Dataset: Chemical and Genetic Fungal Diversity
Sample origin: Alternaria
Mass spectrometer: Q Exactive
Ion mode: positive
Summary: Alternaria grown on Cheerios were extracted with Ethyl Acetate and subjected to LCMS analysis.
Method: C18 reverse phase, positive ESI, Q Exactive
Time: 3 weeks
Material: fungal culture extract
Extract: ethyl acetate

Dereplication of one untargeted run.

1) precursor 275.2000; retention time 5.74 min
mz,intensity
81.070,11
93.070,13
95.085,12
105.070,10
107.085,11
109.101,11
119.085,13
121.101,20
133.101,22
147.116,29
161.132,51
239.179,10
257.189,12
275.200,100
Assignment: Composition C18H27O2+; not identified further. Class: Fatty Acyls.
Peak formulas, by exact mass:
- m/z 275.200 C18H27O2+ (precursor)
- m/z 257.189 C18H25O+ (loss of H2O)
- m/z 239.179 C18H23+ (loss of 2 H2O)
- m/z 161.132 C12H17+
- m/z 147.116 C11H15+
- m/z 133.101 C10H13+
- m/z 119.085 C9H11+
- m/z 109.101 C8H13+
- m/z 107.085 C8H11+
- m/z 105.070 C8H9+
- m/z 95.085 C7H11+
- m/z 93.070 C7H9+
- m/z 81.070 C6H9+

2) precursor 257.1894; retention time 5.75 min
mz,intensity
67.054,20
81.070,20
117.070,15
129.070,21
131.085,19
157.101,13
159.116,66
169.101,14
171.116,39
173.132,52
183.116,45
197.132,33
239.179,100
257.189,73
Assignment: Composition C18H25O+; not identified further.
Peak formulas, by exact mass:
- m/z 257.189 C18H25O+ (precursor)
- m/z 239.179 C18H23+ (loss of H2O)
- m/z 197.132 C15H17+ (loss of C3H8O)
- m/z 183.116 C14H15+ (loss of C4H10O)
- m/z 173.132 C13H17+ (loss of C5H8O)
- m/z 171.116 C13H15+ (loss of C5H10O)
- m/z 169.101 C13H13+ (loss of C5H12O)
- m/z 159.116 C12H15+ (loss of C6H10O)
- m/z 157.101 C12H13+
- m/z 131.085 C10H11+
- m/z 129.070 C10H9+
- m/z 117.070 C9H9+
- m/z 81.070 C6H9+
- m/z 67.054 C5H7+

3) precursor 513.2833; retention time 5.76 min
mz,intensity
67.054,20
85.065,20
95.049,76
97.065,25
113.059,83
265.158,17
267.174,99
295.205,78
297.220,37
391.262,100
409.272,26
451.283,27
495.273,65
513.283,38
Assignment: Composition C30H41O7+; not identified further.
Peak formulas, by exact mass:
- m/z 513.283 C30H41O7+ (precursor)
- m/z 495.273 C30H39O6+ (loss of H2O)
- m/z 451.283 C29H39O4+ (loss of CH2O3)
- m/z 409.272 C27H37O3+
- m/z 391.262 C27H35O2+
- m/z 297.220 C21H29O+
- m/z 295.205 C21H27O+
- m/z 267.174 C19H23O+
- m/z 265.158 C19H21O+
- m/z 113.059 C6H9O2+
- m/z 97.065 C6H9O+
- m/z 95.049 C6H7O+
- m/z 85.065 C5H9O+
- m/z 67.054 C5H7+

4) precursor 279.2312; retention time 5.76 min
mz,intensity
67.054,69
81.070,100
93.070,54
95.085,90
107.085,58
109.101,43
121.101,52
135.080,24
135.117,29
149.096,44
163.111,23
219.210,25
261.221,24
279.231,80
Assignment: Composition C18H31O2+; not identified further. Class: Fatty Acyls.
Peak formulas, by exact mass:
- m/z 279.231 C18H31O2+ (precursor)
- m/z 261.221 C18H29O+ (loss of H2O)
- m/z 219.210 C16H27+ (loss of C2H4O2)
- m/z 163.111 C11H15O+
- m/z 149.096 C10H13O+
- m/z 135.117 C10H15+
- m/z 135.080 C9H11O+
- m/z 109.101 C8H13+
- m/z 107.085 C8H11+
- m/z 95.085 C7H11+
- m/z 93.070 C7H9+
- m/z 81.070 C6H9+
- m/z 67.054 C5H7+

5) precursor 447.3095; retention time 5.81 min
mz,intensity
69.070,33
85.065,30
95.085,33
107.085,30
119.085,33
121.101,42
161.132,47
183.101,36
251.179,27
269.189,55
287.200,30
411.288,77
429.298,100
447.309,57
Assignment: Composition C27H43O5+; not identified further.
Peak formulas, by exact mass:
- m/z 447.309 C27H43O5+ (precursor)
- m/z 429.298 C27H41O4+ (loss of H2O)
- m/z 411.288 C27H39O3+ (loss of 2 H2O)
- m/z 287.200 C19H27O2+
- m/z 269.189 C19H25O+
- m/z 183.101 C10H15O3+
- m/z 161.132 C12H17+
- m/z 119.085 C9H11+
- m/z 107.085 C8H11+
- m/z 95.085 C7H11+
- m/z 85.065 C5H9O+
- m/z 69.070 C5H9+

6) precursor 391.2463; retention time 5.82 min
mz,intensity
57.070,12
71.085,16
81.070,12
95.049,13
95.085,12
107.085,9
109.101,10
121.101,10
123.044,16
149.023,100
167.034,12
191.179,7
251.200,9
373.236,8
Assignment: Composition C23H35O5+; not identified further.
Peak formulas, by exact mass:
- m/z 373.236 C23H33O4+ (loss of H2O)
- m/z 251.200 C16H27O2+
- m/z 191.179 C14H23+
- m/z 167.034 C8H7O4+
- m/z 149.023 C8H5O3+
- m/z 123.044 C7H7O2+
- m/z 109.101 C8H13+
- m/z 107.085 C8H11+
- m/z 95.085 C7H11+
- m/z 95.049 C6H7O+
- m/z 81.070 C6H9+
- m/z 71.085 C5H11+
- m/z 57.070 C4H9+

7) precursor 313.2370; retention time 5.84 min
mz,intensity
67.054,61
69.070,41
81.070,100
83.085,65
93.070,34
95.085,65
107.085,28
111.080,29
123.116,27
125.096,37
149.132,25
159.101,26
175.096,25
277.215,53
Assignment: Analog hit: FA 18:2;O | [M+H]+ | delta +15.9949 | +O. (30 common, 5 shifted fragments) Formula C18H32O4, [M+H]+. Likely change: an extra oxygen (hydroxylated or oxidized form). The link is tentative.
Peak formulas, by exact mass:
- m/z 277.215 C18H29O2+ (loss of 2 H2O)
- m/z 149.132 C11H17+
- m/z 125.096 C8H13O+
- m/z 123.116 C9H15+
- m/z 111.080 C7H11O+
- m/z 107.085 C8H11+
- m/z 95.085 C7H11+
- m/z 93.070 C7H9+
- m/z 83.085 C6H11+
- m/z 81.070 C6H9+
- m/z 69.070 C5H9+
- m/z 67.054 C5H7+

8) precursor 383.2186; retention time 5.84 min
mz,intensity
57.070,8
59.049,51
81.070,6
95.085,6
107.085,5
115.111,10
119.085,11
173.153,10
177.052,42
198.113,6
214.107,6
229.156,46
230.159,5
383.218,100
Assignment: Likely formula C22H32O4 ([M+Na]+, ion C22H32NaO4+). Class: Prenol lipids.
Peak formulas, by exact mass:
- m/z 383.218 C22H32NaO4+ (precursor)
- m/z 229.156 C14H22NaO+
- m/z 177.052 C8H10NaO3+
- m/z 173.153 C10H21O2+
- m/z 119.085 C9H11+
- m/z 115.111 C7H15O+
- m/z 107.085 C8H11+
- m/z 95.085 C7H11+
- m/z 81.070 C6H9+
- m/z 59.049 C3H7O+
- m/z 57.070 C4H9+

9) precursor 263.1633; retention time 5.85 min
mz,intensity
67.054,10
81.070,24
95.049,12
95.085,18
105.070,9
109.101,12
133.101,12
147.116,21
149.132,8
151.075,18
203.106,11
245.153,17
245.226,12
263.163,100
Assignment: Composition C16H23O3+; not identified further.
Peak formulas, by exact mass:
- m/z 263.163 C16H23O3+ (precursor)
- m/z 245.153 C16H21O2+ (loss of H2O)
- m/z 203.106 C13H15O2+ (loss of C3H8O)
- m/z 151.075 C9H11O2+
- m/z 149.132 C11H17+
- m/z 147.116 C11H15+
- m/z 133.101 C10H13+
- m/z 109.101 C8H13+
- m/z 105.070 C8H9+
- m/z 95.085 C7H11+
- m/z 95.049 C6H7O+
- m/z 81.070 C6H9+
- m/z 67.054 C5H7+
Candidates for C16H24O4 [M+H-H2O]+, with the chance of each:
- CC1CCCC=CC2CC(O)CC2C(O)C=CC(=O)O1, p=0.28
- other, p=0.72

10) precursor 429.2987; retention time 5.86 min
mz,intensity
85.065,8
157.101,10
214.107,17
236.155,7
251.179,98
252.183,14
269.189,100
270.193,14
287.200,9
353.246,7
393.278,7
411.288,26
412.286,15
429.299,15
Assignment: Composition C27H41O4+; not identified further. Class: Steroids and steroid derivatives.
Peak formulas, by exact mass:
- m/z 429.299 C27H41O4+ (precursor)
- m/z 411.288 C27H39O3+ (loss of H2O)
- m/z 393.278 C27H37O2+ (loss of 2 H2O)
- m/z 353.246 C24H33O2+ (loss of C3H8O2)
- m/z 287.200 C19H27O2+
- m/z 269.189 C19H25O+
- m/z 251.179 C19H23+
- m/z 157.101 C12H13+
- m/z 85.065 C5H9O+

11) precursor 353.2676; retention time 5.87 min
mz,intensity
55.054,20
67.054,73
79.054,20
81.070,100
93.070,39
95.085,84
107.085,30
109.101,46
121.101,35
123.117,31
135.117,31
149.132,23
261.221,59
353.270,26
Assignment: [M+H]+ of MG 18:3, C21H36O4.
Peak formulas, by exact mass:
- m/z 353.270 C21H37O4+ (precursor)
- m/z 261.221 C18H29O+ (loss of C3H8O3)
- m/z 149.132 C11H17+
- m/z 135.117 C10H15+
- m/z 123.117 C9H15+
- m/z 109.101 C8H13+
- m/z 107.085 C8H11+
- m/z 95.085 C7H11+
- m/z 93.070 C7H9+
- m/z 81.070 C6H9+
- m/z 79.054 C6H7+
- m/z 67.054 C5H7+
- m/z 55.054 C4H7+

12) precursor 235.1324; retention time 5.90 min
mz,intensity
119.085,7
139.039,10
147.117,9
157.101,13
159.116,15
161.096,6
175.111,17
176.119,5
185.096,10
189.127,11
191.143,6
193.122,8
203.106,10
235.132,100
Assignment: Composition C14H19O3+; not identified further. Class: Pyrans.
Peak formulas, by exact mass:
- m/z 235.132 C14H19O3+ (precursor)
- m/z 203.106 C13H15O2+ (loss of CH4O)
- m/z 193.122 C12H17O2+ (loss of C2H2O)
- m/z 191.143 C13H19O+ (loss of CO2)
- m/z 189.127 C13H17O+ (loss of CH2O2)
- m/z 185.096 C13H13O+ (loss of CH6O2)
- m/z 176.119 C12H16O+•
- m/z 175.111 C12H15O+ (loss of C2H4O2)
- m/z 161.096 C11H13O+ (loss of C3H6O2)
- m/z 159.116 C12H15+ (loss of C2H4O3)
- m/z 157.101 C12H13+ (loss of C2H6O3)
- m/z 147.117 C11H15+ (loss of C3H4O3)
- m/z 139.039 C7H7O3+ (loss of C7H12)
- m/z 119.085 C9H11+

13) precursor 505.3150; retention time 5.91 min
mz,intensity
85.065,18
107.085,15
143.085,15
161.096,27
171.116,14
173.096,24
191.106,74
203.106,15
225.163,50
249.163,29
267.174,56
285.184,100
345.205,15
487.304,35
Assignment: Likely formula C29H44O7 ([M+H]+, ion C29H45O7+).
Peak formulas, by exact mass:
- m/z 487.304 C29H43O6+ (loss of H2O)
- m/z 345.205 C21H29O4+
- m/z 285.184 C19H25O2+
- m/z 267.174 C19H23O+
- m/z 249.163 C19H21+
- m/z 225.163 C17H21+
- m/z 203.106 C13H15O2+
- m/z 191.106 C12H15O2+
- m/z 173.096 C12H13O+
- m/z 171.116 C13H15+
- m/z 161.096 C11H13O+
- m/z 143.085 C11H11+
- m/z 107.085 C8H11+
- m/z 85.065 C5H9O+

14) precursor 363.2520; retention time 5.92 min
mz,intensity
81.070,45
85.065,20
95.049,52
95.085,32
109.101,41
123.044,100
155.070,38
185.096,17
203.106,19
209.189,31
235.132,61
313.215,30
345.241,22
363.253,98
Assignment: Composition C22H35O4+; not identified further. Class: Prenol lipids.
Peak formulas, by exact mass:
- m/z 363.253 C22H35O4+ (precursor)
- m/z 345.241 C22H33O3+ (loss of H2O)
- m/z 313.215 C21H29O2+ (loss of CH6O2)
- m/z 235.132 C14H19O3+
- m/z 209.189 C14H25O+
- m/z 203.106 C13H15O2+
- m/z 185.096 C13H13O+
- m/z 155.070 C8H11O3+
- m/z 123.044 C7H7O2+
- m/z 109.101 C8H13+
- m/z 95.085 C7H11+
- m/z 95.049 C6H7O+
- m/z 85.065 C5H9O+
- m/z 81.070 C6H9+

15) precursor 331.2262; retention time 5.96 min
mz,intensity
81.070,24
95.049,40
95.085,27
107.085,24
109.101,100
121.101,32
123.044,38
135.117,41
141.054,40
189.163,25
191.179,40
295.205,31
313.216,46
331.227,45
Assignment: Composition C21H31O3+; not identified further. Class: Prenol lipids.
Peak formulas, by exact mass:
- m/z 331.227 C21H31O3+ (precursor)
- m/z 313.216 C21H29O2+ (loss of H2O)
- m/z 295.205 C21H27O+ (loss of 2 H2O)
- m/z 191.179 C14H23+
- m/z 189.163 C14H21+
- m/z 141.054 C7H9O3+
- m/z 135.117 C10H15+
- m/z 123.044 C7H7O2+
- m/z 109.101 C8H13+
- m/z 107.085 C8H11+
- m/z 95.085 C7H11+
- m/z 95.049 C6H7O+
- m/z 81.070 C6H9+

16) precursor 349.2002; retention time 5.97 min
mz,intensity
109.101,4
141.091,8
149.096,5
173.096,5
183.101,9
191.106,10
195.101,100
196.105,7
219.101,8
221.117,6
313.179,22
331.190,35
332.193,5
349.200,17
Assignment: Composition C20H29O5+; not identified further.
Peak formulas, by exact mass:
- m/z 349.200 C20H29O5+ (precursor)
- m/z 331.190 C20H27O4+ (loss of H2O)
- m/z 313.179 C20H25O3+ (loss of 2 H2O)
- m/z 221.117 C13H17O3+
- m/z 219.101 C13H15O3+
- m/z 195.101 C11H15O3+
- m/z 191.106 C12H15O2+
- m/z 183.101 C10H15O3+
- m/z 173.096 C12H13O+
- m/z 149.096 C10H13O+
- m/z 141.091 C8H13O2+

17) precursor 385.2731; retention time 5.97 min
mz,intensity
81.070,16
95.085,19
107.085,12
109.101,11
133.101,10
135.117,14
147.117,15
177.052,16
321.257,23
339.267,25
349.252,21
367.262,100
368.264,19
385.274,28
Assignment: Level 3: related to the [M+H-H2O]+ ion of Methyl Deoxycholate, COC(=O)CCC(C)C1CCC2C3CCC4CC(O)CCC4(C)C3CC(O)C12C, with -H4 (-4.0313 Da). (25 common, 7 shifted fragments) That gives C25H37O3+. Treat the relationship as a lead only.
Peak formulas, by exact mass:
- m/z 385.274 C25H37O3+ (precursor)
- m/z 367.262 C25H35O2+ (loss of H2O)
- m/z 339.267 C24H35O+ (loss of CH2O2)
- m/z 321.257 C24H33+ (loss of CH2O2 + H2O)
- m/z 147.117 C11H15+
- m/z 135.117 C10H15+
- m/z 133.101 C10H13+
- m/z 109.101 C8H13+
- m/z 107.085 C8H11+
- m/z 95.085 C7H11+
- m/z 81.070 C6H9+

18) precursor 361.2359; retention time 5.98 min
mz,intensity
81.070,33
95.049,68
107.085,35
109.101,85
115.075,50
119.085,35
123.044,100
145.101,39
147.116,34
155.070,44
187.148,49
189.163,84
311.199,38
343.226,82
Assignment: Composition C22H33O4+; not identified further. Class: Prenol lipids.
Peak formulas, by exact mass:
- m/z 343.226 C22H31O3+ (loss of H2O)
- m/z 311.199 C21H27O2+ (loss of CH6O2)
- m/z 189.163 C14H21+
- m/z 187.148 C14H19+
- m/z 155.070 C8H11O3+
- m/z 147.116 C11H15+
- m/z 145.101 C11H13+
- m/z 123.044 C7H7O2+
- m/z 119.085 C9H11+
- m/z 115.075 C6H11O2+
- m/z 109.101 C8H13+
- m/z 107.085 C8H11+
- m/z 95.049 C6H7O+
- m/z 81.070 C6H9+

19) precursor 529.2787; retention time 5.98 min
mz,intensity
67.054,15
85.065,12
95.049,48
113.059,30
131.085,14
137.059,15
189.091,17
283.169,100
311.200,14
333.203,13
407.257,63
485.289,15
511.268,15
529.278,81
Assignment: Composition C30H41O8+; not identified further. Class: Steroids and steroid derivatives.
Peak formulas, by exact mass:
- m/z 529.278 C30H41O8+ (precursor)
- m/z 511.268 C30H39O7+ (loss of H2O)
- m/z 485.289 C29H41O6+ (loss of CO2)
- m/z 407.257 C27H35O3+
- m/z 311.200 C21H27O2+
- m/z 283.169 C19H23O2+
- m/z 189.091 C12H13O2+
- m/z 137.059 C8H9O2+
- m/z 131.085 C10H11+
- m/z 113.059 C6H9O2+
- m/z 95.049 C6H7O+
- m/z 85.065 C5H9O+
- m/z 67.054 C5H7+

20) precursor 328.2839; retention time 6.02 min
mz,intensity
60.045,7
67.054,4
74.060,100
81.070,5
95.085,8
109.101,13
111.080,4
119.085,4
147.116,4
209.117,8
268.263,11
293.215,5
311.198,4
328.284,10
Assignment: Composition C19H38NO3+; not identified further.
Peak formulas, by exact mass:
- m/z 328.284 C19H38NO3+ (precursor)
- m/z 268.263 C17H34NO+ (loss of C2H4O2)
- m/z 111.080 C7H11O+
- m/z 109.101 C8H13+
- m/z 95.085 C7H11+
- m/z 81.070 C6H9+
- m/z 74.060 C3H8NO+
- m/z 60.045 C2H6NO+
